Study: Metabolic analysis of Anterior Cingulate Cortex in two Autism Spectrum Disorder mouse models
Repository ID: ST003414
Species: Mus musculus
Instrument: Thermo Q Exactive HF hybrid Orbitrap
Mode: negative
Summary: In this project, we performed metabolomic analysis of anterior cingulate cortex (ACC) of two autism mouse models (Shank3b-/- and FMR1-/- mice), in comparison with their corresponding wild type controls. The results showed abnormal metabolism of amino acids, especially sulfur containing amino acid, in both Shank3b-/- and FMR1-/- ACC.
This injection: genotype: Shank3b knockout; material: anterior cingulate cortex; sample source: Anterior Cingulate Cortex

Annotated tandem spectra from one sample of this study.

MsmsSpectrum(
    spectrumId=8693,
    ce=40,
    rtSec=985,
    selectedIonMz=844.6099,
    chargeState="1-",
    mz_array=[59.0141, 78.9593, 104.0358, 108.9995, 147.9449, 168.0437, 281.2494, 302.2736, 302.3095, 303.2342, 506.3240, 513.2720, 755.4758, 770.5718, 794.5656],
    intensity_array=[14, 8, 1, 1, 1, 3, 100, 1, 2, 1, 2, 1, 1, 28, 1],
    assignment=["C2H3O2-", "O3P-", "", "", "", "", "C18H33O2-", "", "", "", "", "", "", "C43H81NO8P-", ""]
)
Fragments are those of a phosphatidylcholine. Mass fits PC 18:1_18:1, C44H84NO8P, as [M+CH3COO]-.

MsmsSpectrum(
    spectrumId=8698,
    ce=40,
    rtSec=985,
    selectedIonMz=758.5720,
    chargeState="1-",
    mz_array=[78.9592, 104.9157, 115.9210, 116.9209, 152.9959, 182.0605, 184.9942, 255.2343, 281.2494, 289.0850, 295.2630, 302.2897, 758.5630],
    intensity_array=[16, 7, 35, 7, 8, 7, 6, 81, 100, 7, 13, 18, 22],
    assignment=["O3P-", "", "", "", "C3H6O5P-", "", "", "C16H31O2-", "C18H33O2-", "C12H18O6P-", "", "", ""]
)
Likely formula C42H82NO8P ([M-H]-, ion C42H81NO8P-).

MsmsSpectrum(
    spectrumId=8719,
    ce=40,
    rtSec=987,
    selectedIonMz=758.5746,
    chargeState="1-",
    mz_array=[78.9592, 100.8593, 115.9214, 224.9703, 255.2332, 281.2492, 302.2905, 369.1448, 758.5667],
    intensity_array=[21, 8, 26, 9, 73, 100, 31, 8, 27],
    assignment=["O3P-", "", "", "", "C16H31O2-", "C18H33O2-", "", "", "C42H81NO8P- (precursor)"]
)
Likely formula C42H82NO8P ([M-H]-, ion C42H81NO8P-).

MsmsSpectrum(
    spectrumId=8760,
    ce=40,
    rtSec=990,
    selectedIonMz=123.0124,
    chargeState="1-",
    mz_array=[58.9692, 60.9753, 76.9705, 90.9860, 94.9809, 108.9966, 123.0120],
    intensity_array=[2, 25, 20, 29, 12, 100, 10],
    assignment=["", "CHOS-", "CHO2S-", "C2H3O2S-", "CH3O3S-", "C2H5O3S-", "C3H7O3S- (precursor)"]
)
Ion formula probably C3H7O3S-.

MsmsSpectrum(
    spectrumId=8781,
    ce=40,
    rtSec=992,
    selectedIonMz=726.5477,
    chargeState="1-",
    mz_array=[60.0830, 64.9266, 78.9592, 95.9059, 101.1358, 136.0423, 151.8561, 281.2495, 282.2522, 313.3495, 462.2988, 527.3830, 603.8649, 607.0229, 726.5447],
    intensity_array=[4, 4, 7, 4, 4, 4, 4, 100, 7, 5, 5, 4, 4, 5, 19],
    assignment=["C3H10N-", "", "O3P-", "", "", "", "", "C18H33O2-", "", "C21H45O-", "", "", "", "", "C41H77NO7P- (precursor)"]
)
Lipid PE O-36:3 (C41H78NO7P, [M-H]-); chains and positions are not fixed.

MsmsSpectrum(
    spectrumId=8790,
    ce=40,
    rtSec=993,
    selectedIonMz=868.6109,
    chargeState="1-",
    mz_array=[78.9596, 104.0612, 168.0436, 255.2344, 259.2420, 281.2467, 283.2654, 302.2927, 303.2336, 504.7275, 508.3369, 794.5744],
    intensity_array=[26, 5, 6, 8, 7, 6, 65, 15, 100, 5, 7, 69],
    assignment=["O3P-", "", "C4H11NO4P-", "C16H31O2-", "", "", "C18H35O2-", "", "C20H31O2-", "", "", "C45H81NO8P-"]
)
Head-group and chain ions give phosphatidylcholine: PC 18:0_20:4, C46H84NO8P, [M+CH3COO]-.

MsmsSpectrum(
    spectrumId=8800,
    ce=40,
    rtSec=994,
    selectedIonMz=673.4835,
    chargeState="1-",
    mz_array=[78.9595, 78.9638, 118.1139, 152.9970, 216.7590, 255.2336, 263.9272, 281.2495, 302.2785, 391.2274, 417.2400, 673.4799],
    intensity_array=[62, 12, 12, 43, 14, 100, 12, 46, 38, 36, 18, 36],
    assignment=["O3P-", "", "", "C3H6O5P-", "", "C16H31O2-", "", "C18H33O2-", "", "C19H36O6P-", "", "C37H70O8P- (precursor)"]
)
Level 3: PA 16:0_18:1 | C37H71O8P | [M-H]-.

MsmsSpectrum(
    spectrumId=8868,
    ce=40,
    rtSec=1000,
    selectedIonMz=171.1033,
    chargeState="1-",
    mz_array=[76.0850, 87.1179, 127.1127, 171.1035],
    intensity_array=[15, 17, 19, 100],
    assignment=["", "C6H15-", "C8H15O-", "C9H15O3- (precursor)"]
)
The ion is C9H15O3-.

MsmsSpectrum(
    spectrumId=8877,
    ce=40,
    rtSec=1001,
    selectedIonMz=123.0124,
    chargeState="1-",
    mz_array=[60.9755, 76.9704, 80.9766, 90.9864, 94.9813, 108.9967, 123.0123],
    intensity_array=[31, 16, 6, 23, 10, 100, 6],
    assignment=["CHOS-", "CHO2S-", "", "C2H3O2S-", "CH3O3S-", "C2H5O3S-", "C3H7O3S- (precursor)"]
)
Ion formula probably C3H7O3S-.

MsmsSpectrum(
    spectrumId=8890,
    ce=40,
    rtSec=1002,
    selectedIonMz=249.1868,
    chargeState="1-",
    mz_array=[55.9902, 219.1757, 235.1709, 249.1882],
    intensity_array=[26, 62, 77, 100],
    assignment=["", "C15H23O-", "C15H23O2-", "C16H25O2- (precursor)"]
)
The ion is C16H25O2-.

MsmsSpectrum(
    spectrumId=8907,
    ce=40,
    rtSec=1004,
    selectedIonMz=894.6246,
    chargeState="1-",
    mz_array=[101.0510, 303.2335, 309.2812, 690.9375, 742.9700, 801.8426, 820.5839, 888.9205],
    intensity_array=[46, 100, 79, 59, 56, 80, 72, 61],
    assignment=["", "C20H31O2-", "C20H37O2-", "", "", "", "", ""]
)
phosphatidylcholine; PC 20:1_20:4; C48H86NO8P; [M+CH3COO]-.

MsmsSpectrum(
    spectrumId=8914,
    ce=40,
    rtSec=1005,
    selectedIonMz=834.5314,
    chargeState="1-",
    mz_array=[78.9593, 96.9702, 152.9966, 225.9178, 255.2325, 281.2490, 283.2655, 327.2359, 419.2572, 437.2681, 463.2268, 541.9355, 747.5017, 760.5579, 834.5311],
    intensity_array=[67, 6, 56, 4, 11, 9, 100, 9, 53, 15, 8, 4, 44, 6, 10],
    assignment=["O3P-", "H2O4P-", "C3H6O5P-", "", "", "C18H33O2-", "C18H35O2-", "", "C21H40O6P-", "C21H42O7P-", "C25H36O6P-", "", "", "", "C46H77NO10P- (precursor)"]
)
PS 18:0_22:6, C46H78NO10P, [M-H]-; phosphatidylserine by its class-specific fragments. Double-bond positions are not determined.

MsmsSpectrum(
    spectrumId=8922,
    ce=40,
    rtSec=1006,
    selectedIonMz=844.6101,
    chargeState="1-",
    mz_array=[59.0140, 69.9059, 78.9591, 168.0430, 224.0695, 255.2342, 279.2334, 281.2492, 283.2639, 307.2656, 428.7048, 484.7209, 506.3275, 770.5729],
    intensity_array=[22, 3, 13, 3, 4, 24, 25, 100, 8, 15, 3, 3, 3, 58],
    assignment=["C2H3O2-", "", "O3P-", "", "", "C16H31O2-", "C18H31O2-", "C18H33O2-", "", "C20H35O2-", "", "", "", "C43H81NO8P-"]
)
Lipid: PC 18:1_18:1 (C44H84NO8P, [M+CH3COO]-).
